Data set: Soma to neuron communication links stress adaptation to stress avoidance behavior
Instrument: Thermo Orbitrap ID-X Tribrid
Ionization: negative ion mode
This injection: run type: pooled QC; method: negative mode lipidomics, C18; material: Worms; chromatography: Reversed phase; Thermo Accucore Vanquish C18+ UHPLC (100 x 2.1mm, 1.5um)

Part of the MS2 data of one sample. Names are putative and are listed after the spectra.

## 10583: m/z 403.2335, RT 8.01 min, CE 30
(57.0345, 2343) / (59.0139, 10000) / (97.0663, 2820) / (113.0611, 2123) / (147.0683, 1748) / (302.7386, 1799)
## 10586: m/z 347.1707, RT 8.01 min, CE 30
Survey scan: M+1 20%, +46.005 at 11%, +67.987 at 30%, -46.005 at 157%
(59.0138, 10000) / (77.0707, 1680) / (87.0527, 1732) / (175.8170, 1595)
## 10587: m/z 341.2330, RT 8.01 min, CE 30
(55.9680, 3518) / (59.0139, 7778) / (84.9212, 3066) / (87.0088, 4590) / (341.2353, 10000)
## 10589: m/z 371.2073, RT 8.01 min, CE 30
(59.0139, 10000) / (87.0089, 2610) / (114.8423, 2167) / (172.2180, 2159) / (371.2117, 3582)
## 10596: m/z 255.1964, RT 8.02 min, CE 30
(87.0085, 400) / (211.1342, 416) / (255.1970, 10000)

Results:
10583 (403.2335): The ion is C20H35O8-.
Assigned peaks: 57.0345 = C3H5O- | 59.0139 = C2H3O2- | 97.0663 = C6H9O- | 113.0611 = C6H9O2-
10586 (347.1707): The ion is C16H27O8-.
Assigned peaks: 59.0138 = C2H3O2-
10587 (341.2330): The ion is C19H33O5-.
Assigned peaks: 59.0139 = C2H3O2- | 87.0088 = C3H3O3- | 341.2353 = precursor
10589 (371.2073): The ion is C19H31O7-.
Assigned peaks: 59.0139 = C2H3O2- | 87.0089 = C3H3O3- | 371.2117 = precursor
10596 (255.1964): The ion is C15H27O3-.
Assigned peaks: 87.0085 = C3H3O3- | 211.1342 = C12H19O3- (loss of C3H8) | 255.1970 = precursor
